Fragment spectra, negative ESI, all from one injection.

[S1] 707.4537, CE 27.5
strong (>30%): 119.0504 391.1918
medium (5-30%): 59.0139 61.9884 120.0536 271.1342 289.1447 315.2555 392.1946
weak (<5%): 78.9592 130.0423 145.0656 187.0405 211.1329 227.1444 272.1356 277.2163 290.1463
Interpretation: Unknown.

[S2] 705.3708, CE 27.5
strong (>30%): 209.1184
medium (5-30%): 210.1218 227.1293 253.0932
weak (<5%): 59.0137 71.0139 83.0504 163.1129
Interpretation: Ion formula probably C34H57O15-.
Annotated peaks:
83.0504 C5H7O-
209.1184 C12H17O3-
227.1293 C12H19O4-
253.0932 C9H17O8-

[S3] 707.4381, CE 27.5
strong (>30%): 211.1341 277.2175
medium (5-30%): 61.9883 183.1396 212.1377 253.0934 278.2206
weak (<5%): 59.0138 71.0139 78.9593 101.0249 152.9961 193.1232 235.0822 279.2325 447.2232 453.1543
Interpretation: Not annotated.

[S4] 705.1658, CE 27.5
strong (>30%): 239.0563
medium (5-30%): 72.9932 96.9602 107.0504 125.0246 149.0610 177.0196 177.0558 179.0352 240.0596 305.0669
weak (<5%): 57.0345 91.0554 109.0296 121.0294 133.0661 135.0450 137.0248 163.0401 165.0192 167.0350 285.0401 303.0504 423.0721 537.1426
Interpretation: C30H35F2O15S- fits the precursor and fragments; [M-H]- of C30H36F2O15S. Structure not assigned.
Annotated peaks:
72.9932 C2HO3-
96.9602 HO4S-
107.0504 C7H7O-
133.0661 C9H9O-
149.0610 C9H9O2-

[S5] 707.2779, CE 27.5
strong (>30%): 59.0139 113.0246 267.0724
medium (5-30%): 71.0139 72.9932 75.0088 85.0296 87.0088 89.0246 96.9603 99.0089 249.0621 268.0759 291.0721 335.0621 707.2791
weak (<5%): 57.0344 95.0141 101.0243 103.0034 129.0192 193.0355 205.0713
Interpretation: Ion formula probably C31H47O18-.
Annotated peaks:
59.0139 C2H3O2-
71.0139 C3H3O2-
72.9932 C2HO3-
75.0088 C2H3O3-
85.0296 C4H5O2-
87.0088 C3H3O3-
89.0246 C3H5O3-
95.0141 C5H3O2-
99.0089 C4H3O3-
113.0246 C5H5O3-
249.0621 C9H13O8-
267.0724 C9H15O9-
291.0721 C11H15O9-
335.0621 C12H15O11-
707.2791 precursor

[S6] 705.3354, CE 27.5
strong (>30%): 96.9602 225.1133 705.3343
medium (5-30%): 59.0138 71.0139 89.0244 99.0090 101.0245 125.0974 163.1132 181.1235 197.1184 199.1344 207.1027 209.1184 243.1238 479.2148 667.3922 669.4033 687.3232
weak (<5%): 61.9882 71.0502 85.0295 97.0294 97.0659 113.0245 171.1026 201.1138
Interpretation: Ion C33H53O16-, likely [M-H]- of C33H54O16; structure open.
Annotated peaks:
59.0138 C2H3O2-
71.0139 C3H3O2-
71.0502 C4H7O-
85.0295 C4H5O2-
89.0244 C3H5O3-
97.0294 C5H5O2-
97.0659 C6H9O-
99.0090 C4H3O3-
101.0245 C4H5O3-
113.0245 C5H5O3-
125.0974 C8H13O-
163.1132 C11H15O-
171.1026 C9H15O3-
181.1235 C11H17O2-
197.1184 C11H17O3-
199.1344 C11H19O3-
201.1138 C10H17O4-
207.1027 C12H15O3-
209.1184 C12H17O3-
225.1133 C12H17O4-
243.1238 C12H19O5-
479.2148 C21H35O12-
687.3232 C33H51O15- loss of H2O
705.3343 precursor

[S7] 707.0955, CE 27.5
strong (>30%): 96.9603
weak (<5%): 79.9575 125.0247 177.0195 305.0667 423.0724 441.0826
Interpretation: Not annotated.

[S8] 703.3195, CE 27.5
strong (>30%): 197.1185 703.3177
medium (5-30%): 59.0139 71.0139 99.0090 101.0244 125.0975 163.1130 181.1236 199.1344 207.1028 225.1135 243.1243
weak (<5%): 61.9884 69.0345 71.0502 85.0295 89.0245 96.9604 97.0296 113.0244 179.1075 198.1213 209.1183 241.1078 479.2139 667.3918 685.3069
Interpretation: Ion formula probably C33H51O16-.
Annotated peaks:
59.0139 C2H3O2-
69.0345 C4H5O-
71.0139 C3H3O2-
71.0502 C4H7O-
85.0295 C4H5O2-
89.0245 C3H5O3-
97.0296 C5H5O2-
99.0090 C4H3O3-
101.0244 C4H5O3-
113.0244 C5H5O3-
125.0975 C8H13O-
163.1130 C11H15O-
179.1075 C11H15O2-
181.1236 C11H17O2-
197.1185 C11H17O3-
199.1344 C11H19O3-
207.1028 C12H15O3-
209.1183 C12H17O3-
225.1135 C12H17O4-
241.1078 C12H17O5-
243.1243 C12H19O5-
479.2139 C21H35O12-
685.3069 C33H49O15- loss of H2O
703.3177 precursor

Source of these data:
Organism listed for the study: Rhynchosia volubilis
MS platform: Q Exactive
Title: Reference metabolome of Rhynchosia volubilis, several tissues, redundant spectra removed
